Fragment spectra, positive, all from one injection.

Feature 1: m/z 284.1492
strong (>30%): 105.0706 [C8H9+ (loss of C6H13NO5)] 266.1393 [C14H20NO4+ (loss of H2O)]
medium (5-30%): 134.0968 [C9H12N+ (loss of C5H10O5)] 248.1287 [C14H18NO3+ (loss of 2 H2O)] 267.1418 106.0732 206.1193
weak (<5%): 164.1088 266.0995 237.0402 91.0559 103.0551 249.1322 162.0906 132.0801 230.1213
Assignment: C14H22NO5+; most likely C14H21NO5 as [M+H]+. No structure assigned. Confidence 0.97. Elutes at 0.7 min.
Ranked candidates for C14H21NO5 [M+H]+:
  3,4,5,6-tetrahydroxy-2-(2-phenylethylamino)hexanal, O=CC(NCCc1ccccc1)C(O)C(O)C(O)CO 0.14
  OCC1OC(O)(CNCCc2ccccc2)C(O)C1O (in silico) 0.05
  OC1COC(O)(CNCCc2ccccc2)C(O)C1O (in silico) 0.05
  OCC1(O)OC(CNCCc2ccccc2)C(O)C1O 0.03
  something else 0.73

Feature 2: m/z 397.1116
strong (>30%): 397.1116 [C16H22NaO10+ precursor]
medium (5-30%): 261.0596 [C8H14NaO8+ (loss of C8H8O2)] 335.1102 [C15H20NaO7+ (loss of CH2O3)] 203.0550 [C8H11O6+ (loss of C8H11NaO4)] 379.1033
weak (<5%): 261.0992 118.0861 194.0735 [C14H10O+•] 224.1208
Assignment: C16H22NaO10+; most likely C16H22O10 as [M+Na]+. No structure assigned. Another ion of the same compound would help confirm this. Confidence 0.93. Elutes at 0.8 min.

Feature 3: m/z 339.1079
strong (>30%): 149.0599 [C9H9O2+ (loss of C7H10O6)] 121.0654 [C8H9O+]
medium (5-30%): 177.0559 [C10H9O3+ (loss of C6H10O5)] 150.0641 122.0690 134.0360
weak (<5%): 234.1484 109.0287
Assignment: Ion formula C16H19O8+; adduct and structure open. Confidence 0.98. Elutes at 0.8 min.

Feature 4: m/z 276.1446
strong (>30%): 181.0862 [C10H13O3+ (loss of C2H9NO3)] 192.0783 [C11H12O3+•]
medium (5-30%): 177.0555 [C10H9O3+ (loss of C2H13NO3)] 148.0521 [C9H8O2+•] 182.0912 223.0982 154.0623 180.0775 164.0841 195.1025 [C11H15O3+ (loss of CH7NO3)] 151.0738 149.0615
weak (<5%): 193.0793 137.0581 179.0706 [C10H11O3+ (loss of C2H11NO3)] 167.0687 136.0535 121.0660 165.0543 151.0431 178.0587 166.0614 138.0663 241.1076 163.0766 191.0691 218.0317 208.0732
Assignment: C12H22NO6+; most likely C12H18O6 as [M+NH4]+. No structure assigned. Confidence 0.99. Elutes at 1.2 min.
Ranked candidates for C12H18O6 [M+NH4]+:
  1-(3,4,5-trimethoxyphenyl)propane-1,2,3-triol, COc1cc(C(O)C(O)CO)cc(OC)c1OC 0.35
  something else 0.65

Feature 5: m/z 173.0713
strong (>30%): 129.0576 [C9H7N+•]
medium (5-30%): 128.0503 [C9H6N+ (loss of CH3NO)] 155.0607 [C10H7N2+ (loss of H2O)] 146.0599 [C9H8NO+ (loss of HCN)] 156.0685 161.0493 130.0604 133.0518 173.0716 [C10H9N2O+ precursor]
weak (<5%): 102.0472 119.0535
Assignment: C10H9N2O+; most likely C10H8N2O as [M+H]+. No structure assigned. Confidence 0.98. Elutes at 1.3 min.
Ranked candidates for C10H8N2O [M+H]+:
  4-quinolylaldoxime, ON=Cc1ccnc2ccccc12 0.09
  N-(quinolin-6-ylmethylidene)hydroxylamine, ON=Cc1ccc2ncccc2c1 0.06
  something else 0.85

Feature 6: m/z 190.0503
strong (>30%): 162.0556 [C9H8NO2+ (loss of CO)]
medium (5-30%): 144.0453 [C9H6NO+ (loss of CH2O2)] 116.0499 [C8H6N+ (loss of C2H2O3)] 163.0587
weak (<5%): 89.0397 [C7H5+ (loss of C3H3NO3)] 117.0528
Assignment: [M+H]+, C10H7NO3, O=C(O)c1cc(O)c2ccccc2n1, Kynurenic acid [level 2] The spectrum does not separate it from 1-oxo-1,2-dihydroisoquinoline-3-carboxylic acid (O=C(O)c1cc2ccccc2c(=O)[nH]1). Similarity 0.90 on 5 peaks. Elutes at 1.3 min.

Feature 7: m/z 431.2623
strong (>30%): 227.1263 [C10H20NaO4+]
medium (5-30%): 225.1095 [C10H18NaO4+] 228.1291
Assignment: Ion formula C20H40NaO8+; adduct and structure open. Confidence 0.91. Elutes at 1.3 min.

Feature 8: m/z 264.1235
strong (>30%): 121.0655 [C8H9O+ (loss of C6H9NO3)] 218.1187 [C13H16NO2+ (loss of CH2O2)] 190.1235 [C12H16NO+ (loss of C2H2O3)]
medium (5-30%): 161.0971 [C11H13O+ (loss of C3H5NO3)] 135.0448 [C8H7O2+ (loss of C6H11NO2)] 219.1200 122.0686 128.0720 149.0607 [C9H9O2+ (loss of C5H9NO2)] 162.0998 191.1258
weak (<5%): 87.0819 264.1226 [C14H18NO4+ precursor] 100.0765 173.0953 83.0733
Assignment: C14H18NO4+; most likely C14H17NO4 as [M+H]+. No structure assigned. Confidence 0.99. Elutes at 2.0 min.
Ranked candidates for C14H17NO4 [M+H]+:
  COc1ccc(C(=O)CN2CCCC2C(=O)O)cc1 (in silico) 0.14
  COc1cccc(C(=O)CN2CCCC2C(=O)O)c1 (in silico) 0.04
  something else 0.82

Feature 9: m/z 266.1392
strong (>30%): 202.1230 [C13H16NO+ (loss of CH2O2 + H2O)] 121.0650 [C8H9O+ (loss of C6H11NO3)] 163.1112 [C11H15O+ (loss of C3H5NO3)] 220.1333 [C13H18NO2+ (loss of CH2O2)] 147.0679 [C9H9NO+•]
medium (5-30%): 148.0749 187.0991 [C12H13NO+•] 149.0595 [C9H9O2+ (loss of C5H11NO2)] 186.0919 [C12H12NO+ (loss of C2H8O3)] 203.1263 132.0438 160.0767 [C10H10NO+ (loss of C4H10O3)] 84.0821 122.0684 221.1376 133.0545 165.0782
weak (<5%): 105.0337 [C7H5O+ (loss of C7H15NO3)] 146.0609 [C9H8NO+ (loss of C5H12O3)] 164.1181 248.1256 167.0586 150.0635 174.0907 171.1039 172.0771 117.0587 134.0580
Assignment: Ion formula C14H20NO4+; adduct and structure open. Confidence 1.00. Elutes at 3.0 min.

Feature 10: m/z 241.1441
strong (>30%): 137.0965 [C9H13O+ (loss of C4H8O3)] 123.0805 [C8H11O+ (loss of C5H10O3)] 109.1020 [C8H13+ (loss of C5H8O4)] 122.0729 [C8H10O+•] 125.0967 [C8H13O+ (loss of C5H8O3)] 111.0813 [C7H11O+ (loss of C6H10O3)] 153.0915 [C9H13O2+ (loss of C4H8O2)]
medium (5-30%): 119.0853 [C9H11+ (loss of C4H10O4)] 135.0810 [C9H11O+ (loss of C4H10O3)] 107.0862 [C8H11+ (loss of C5H10O4)] 95.0505 107.0500 [C7H7O+ (loss of C6H14O3)] 91.0556 138.1005 139.0754 [C8H11O2+ (loss of C5H10O2)] 121.0661 [C8H9O+ (loss of C5H12O3)] 109.0664 121.1016 [C9H13+ (loss of C4H8O4)] 105.0710 [C8H9+ (loss of C5H12O4)] 133.1024 [C10H13+ (loss of C3H8O4)] 81.0701 [C6H9+ (loss of C7H12O4)] 93.0709 [C7H9+ (loss of C6H12O4)] 139.1113 [C9H15O+ (loss of C4H6O3)] 124.0846 110.1030 79.0551 [C6H7+ (loss of C7H14O4)] 154.0974 149.0970 [C10H13O+ (loss of C3H8O3)]
Assignment: C13H21O4+; most likely C13H20O4 as [M+H]+. No structure assigned. Confidence 0.98. Elutes at 3.2 min.

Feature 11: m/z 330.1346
strong (>30%): 227.1075 [C15H15O2+ (loss of C3H5NO3)] 148.0763 [C9H10NO+ (loss of C9H10O4)] 284.1284 [C17H18NO3+ (loss of CH2O2)] 266.1186 [C17H16NO2+ (loss of CH2O2 + H2O)] 121.0653 [C8H9O+] 135.0677 [C8H9NO+•] 123.0447 [C7H7O2+]
medium (5-30%): 107.0499 [C7H7O+] 119.0495 [C8H7O+] 149.0600 [C9H9O2+ (loss of C9H11NO3)] 147.0452 [C9H7O2+ (loss of C9H13NO3)] 228.1112 134.0587 234.0895 [C13H14O4+•] 264.1038 147.0669 135.0469 133.0603 165.0562 251.0921 [C13H15O5+ (loss of C5H5N)] 285.1284 165.0798 146.0599 [C9H8NO+ (loss of C9H12O4)] 267.1214 160.0782 235.1001 91.0551 [C7H7+] 132.0430
Assignment: C18H20NO5+; most likely C18H19NO5 as [M+H]+. No structure assigned. Confidence 0.97. Elutes at 3.3 min.

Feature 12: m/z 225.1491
strong (>30%): 123.1173 [C9H15+ (loss of C4H6O3)] 85.0295 [C4H5O2+ (loss of C9H16O)]
medium (5-30%): 147.1170 [C11H15+ (loss of C2H6O3)] 151.0750 [C9H11O2+ (loss of C4H10O)] 149.0967 [C10H13O+ (loss of C3H8O2)] 119.0861 [C9H11+ (loss of C4H10O3)] 105.0701 [C8H9+ (loss of C5H12O3)] 81.0709 [C6H9+ (loss of C7H12O3)] 121.1015 [C9H13+ (loss of C4H8O3)] 109.1013 [C8H13+ (loss of C5H8O3)] 125.0590 145.1022 [C11H13+ (loss of C2H8O3)] 147.0796 131.0860 [C10H11+ (loss of C3H10O3)] 107.0851 [C8H11+ (loss of C5H10O3)] 189.1279 [C13H17O+ (loss of 2 H2O)] 95.0871 91.0544 [C7H7+ (loss of C6H14O3)] 93.0706 [C7H9+ (loss of C6H12O3)] 121.0641 156.0948 123.0816 [C8H11O+ (loss of C5H10O2)] 159.0815 [C11H11O+ (loss of C2H10O2)] 139.0757 [C8H11O2+ (loss of C5H10O)] 174.1036 124.1201 141.0717 161.0975 [C11H13O+ (loss of C2H8O2)]
Assignment: C13H21O3+; most likely C13H20O3 as [M+H]+. No structure assigned. Confidence 0.93. Elutes at 3.4 min.

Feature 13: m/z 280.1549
strong (>30%): 121.0657 [C8H9O+ (loss of C7H13NO3)] 234.1490 [C14H20NO2+ (loss of CH2O2)] 216.1394 [C14H18NO+ (loss of CH2O2 + H2O)] 148.0764 [C9H10NO+ (loss of C6H12O3)]
medium (5-30%): 147.0683 [C9H9NO+•] 149.0609 [C9H9O2+ (loss of C6H13NO2)] 177.1275 [C12H17O+ (loss of C3H5NO3)] 160.0761 [C10H10NO+ (loss of C5H12O3)] 135.0806 [C9H11O+ (loss of C6H11NO3)] 187.0999 [C12H13NO+•] 186.0903 132.0437 98.0971 [C6H12N+ (loss of C9H10O4)] 235.1543 133.0564 122.0703 165.0789 217.1408
weak (<5%): 166.0882 200.1069 [C13H14NO+ (loss of C2H8O3)] 174.0923 [C11H12NO+ (loss of C4H10O3)] 117.0574 201.1112 214.1227 236.1611 150.0658 262.1469 164.0702
Assignment: Ion formula C15H22NO4+; adduct and structure open. Confidence 1.00. Elutes at 3.6 min.

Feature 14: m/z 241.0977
strong (>30%): 241.0974 [C14H13N2O2+ precursor]
medium (5-30%): 213.1035 [C13H13N2O+ (loss of CO)] 162.0548 [C9H8NO2+ (loss of C5H5N)] 119.0856 147.1184 213.0672 [C12H9N2O2+ (loss of C2H4)]
weak (<5%): 105.0712 [C8H9+ (loss of C6H4N2O2)] 185.0731 172.0755 [C11H10NO+ (loss of C3H3NO)] 184.0782 144.0447 [C9H6NO+ (loss of C5H7NO)] 214.1037 196.0755 [C13H10NO+ (loss of CH3NO)] 239.0824 123.0805 130.0312 156.0445 [C10H6NO+ (loss of C4H7NO)] 170.0590 107.0853 158.0595 121.1022 130.0652 [C9H8N+ (loss of C5H5NO2)] 174.0572 199.0565 145.1020 [C11H13+ (loss of C3N2O2)] 151.0742 144.0800 132.0428
Assignment: C14H13N2O2+; most likely C14H12N2O2 as [M+H]+. No structure assigned. Confidence 0.91. Elutes at 3.7 min.

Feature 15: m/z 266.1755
strong (>30%): 206.1551 [C13H20NO+ (loss of C2H4O2)] 147.1157
medium (5-30%): 124.0755 [C7H10NO+ (loss of C8H14O2)] 164.1441 [C11H18N+ (loss of C4H6O3)] 224.1642 [C13H22NO2+ (loss of C2H2O)] 150.0907 109.1026 189.1284 [C13H17O+ (loss of C2H7NO2)] 133.0644 [C9H9O+ (loss of C6H15NO2)] 145.1042 105.0695 [C8H9+ (loss of C7H15NO3)] 148.1133 [C10H14N+ (loss of C5H10O3)] 147.0812 [C10H11O+ (loss of C5H13NO2)] 188.1460 178.1232 [C11H16NO+ (loss of C4H8O2)] 172.0882 107.0897 166.0876 [C9H12NO2+ (loss of C6H12O)] 164.1083 [C10H14NO+ (loss of C5H10O2)] 130.0754 131.0853 [C10H11+ (loss of C5H13NO3)] 119.0869 [C9H11+ (loss of C6H13NO3)] 207.1531 156.0945 171.1160 159.0867 248.1631 111.0442 [C6H7O2+ (loss of C9H17NO)]
Assignment: Ion formula C15H24NO3+; adduct and structure open. Confidence 0.99. Elutes at 3.7 min.

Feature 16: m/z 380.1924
strong (>30%): 137.0963 [C9H13O+] 155.1077 [C9H15O2+] 109.0293 [C6H5O2+] 127.0382
medium (5-30%): 95.0866 [C7H11+] 327.1449 [C16H23O7+ (loss of 2 H2O + NH3)] 119.0865 [C9H11+] 165.0914 [C10H13O2+] 203.1280 [C10H19O4+ (loss of C6H11NO5)] 183.1012 [C10H15O3+ (loss of C6H15NO6)] 275.0779 109.1018 [C8H13+] 97.0283 [C5H5O2+] 299.0816 135.0814 [C9H11O+] 245.0342 138.0999 93.0717 99.0456 201.1138 255.1226 [C13H19O5+ (loss of C3H11NO4)] 145.0507 [C6H9O4+] 121.1025 [C9H13+] 271.0844 309.1329 185.1177 [C10H17O3+ (loss of C6H13NO6)] 257.0712 139.1127 [C9H15O+]
Assignment: C16H30NO9+; most likely C16H26O9 as [M+NH4]+. No structure assigned. Class: Saccharolipids. Confidence 0.97. Elutes at 3.9 min.

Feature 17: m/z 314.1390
strong (>30%): 211.1122 [C15H15O+ (loss of C3H5NO3)] 250.1230 [C17H16NO+ (loss of CH2O2 + H2O)] 132.0814 [C9H10N+ (loss of C9H10O4)] 268.1333 [C17H18NO2+ (loss of CH2O2)] 147.0684 [C9H9NO+•]
medium (5-30%): 121.0652 [C8H9O+ (loss of C10H11NO3)] 148.0759 [C9H10NO+ (loss of C9H10O3)] 235.0984 149.0602 [C9H9O2+ (loss of C9H11NO2)] 212.1161 248.1078 [C17H14NO+ (loss of CH6O3)] 119.0731 [C8H9N+•] 251.1259 219.1022 [C13H15O3+ (loss of C5H5NO)] 218.0974 [C16H12N+ (loss of C2H8O4)] 165.0791 269.1375 105.0702 [C8H9+] 132.0465 103.0555 [C8H7+] 117.0598 133.0831 296.1280 [C18H18NO3+ (loss of H2O)]
weak (<5%): 133.0611 249.1111 234.0899 130.0664 [C9H8N+ (loss of C9H12O4)] 131.0505 [C9H7O+ (loss of C9H13NO3)]
Assignment: C18H20NO4+; most likely C18H19NO4 as [M+H]+. No structure assigned. Confidence 1.00. Elutes at 4.0 min.

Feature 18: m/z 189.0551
strong (>30%): 133.0658 [C9H9O+ (loss of C2O2)] 118.0417 [C8H6O+•]
medium (5-30%): 90.0475 [C7H6+•] 103.0550 [C8H7+ (loss of C3H2O3)] 105.0464 105.0703 [C8H9+ (loss of C3O3)] 134.0691 79.0550
weak (<5%): 89.0398 [C7H5+ (loss of C4H4O3)] 129.0438 95.0519 104.0570 119.0453 115.0567 92.0261 102.0465 161.0616
Assignment: Ion formula C11H9O3+; adduct and structure open. Confidence 0.99. Elutes at 4.0 min.

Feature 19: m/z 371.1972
strong (>30%): 371.1972 [C21H27N2O4+ precursor]
medium (5-30%): 91.0549 [C7H7+] 237.1385 [C16H17N2+ (loss of C5H10O4)]
weak (<5%): 238.1439 279.1337 [C14H19N2O4+ (loss of C7H8)] 159.0915 [C10H11N2+] 92.0582 160.0952 369.1515 145.0733 205.1016
Assignment: Ion formula probably C21H27N2O4+. Confidence 0.58. Elutes at 4.1 min.

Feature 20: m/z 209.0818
strong (>30%): 163.0753 [C10H11O2+ (loss of CH2O2)] 191.0711 [C11H11O3+ (loss of H2O)] 148.0524 [C9H8O2+•] 132.0571 [C9H8O+•] 133.0287 [C8H5O2+ (loss of C3H8O2)]
medium (5-30%): 147.0452 [C9H7O2+ coumaroyl acylium] 120.0581 [C8H8O+•] 119.0510 103.0540 [C8H7+ (loss of C3H6O4)] 160.0515 [C10H8O2+•] 164.0785 133.0650 [C9H9O+ (loss of C2H4O3)] 105.0351 91.0544 [C7H7+ benzyl/tropylium] 105.0704 [C8H9+ (loss of C3H4O4)] 139.0718 118.0416 192.0736
weak (<5%): 135.0824 176.0511 146.0386 117.0364 102.0469 149.0617 121.0663
Assignment: [M+H]+, C11H12O4, COc1ccc(C=CC(=O)O)cc1OC, 3,4-Dimethoxycinnamic acid [level 2] Regioisomers cannot be ruled out by MS2. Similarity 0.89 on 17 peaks. Elutes at 4.3 min.

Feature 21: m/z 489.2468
strong (>30%): 287.1257 [C15H20NaO4+]
medium (5-30%): 225.1097 [C10H18NaO4+] 288.1299
weak (<5%): 226.1145 247.0984 287.0701 289.1132 339.1166
Assignment: C25H38NaO8+; most likely C25H38O8 as [M+Na]+. No structure assigned. Confidence 0.93. Elutes at 4.5 min.

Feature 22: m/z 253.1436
strong (>30%): 109.0653 [C7H9O+ (loss of C7H12O3)] 175.1124 [C12H15O+ (loss of C2H6O3)] 193.1223 [C12H17O2+ (loss of C2H4O2)]
medium (5-30%): 147.1175 [C11H15+ (loss of C3H6O4)] 135.0801 [C9H11O+ (loss of C5H10O3)] 151.1110 133.1007 [C10H13+ (loss of C4H8O4)] 137.0600 [C8H9O2+ (loss of C6H12O2)] 147.0828 161.1345 151.0761 [C9H11O2+ (loss of C5H10O2)] 165.1279 [C11H17O+ (loss of C3H4O3)] 149.0967 [C10H13O+ (loss of C4H8O3)] 105.0703 [C8H9+ (loss of C6H12O4)] 195.1016 [C11H15O3+ (loss of C3H6O)] 160.0905 123.0820 91.0546 [C7H7+ (loss of C7H14O4)] 161.0978 176.1162 123.1169 [C9H15+ (loss of C5H6O4)] 171.1192 119.0845 121.1019 [C9H13+ (loss of C5H8O4)] 109.1003 121.0678 157.0988 83.0509
Assignment: Ion formula C14H21O4+; adduct and structure open. Confidence 1.00. Elutes at 4.5 min.

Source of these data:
Source given for the study: food metagenome
Mass spectrometer: maXis
Preparation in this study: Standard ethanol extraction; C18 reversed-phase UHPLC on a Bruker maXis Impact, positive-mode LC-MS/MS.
Sample: extract: ethanol; method: C18 RP-UHPLC, positive mode, maXis Impact
Title: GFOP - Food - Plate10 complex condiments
Keywords: Global FoodOmics, GFOP, food, complex, condiment, metabolome
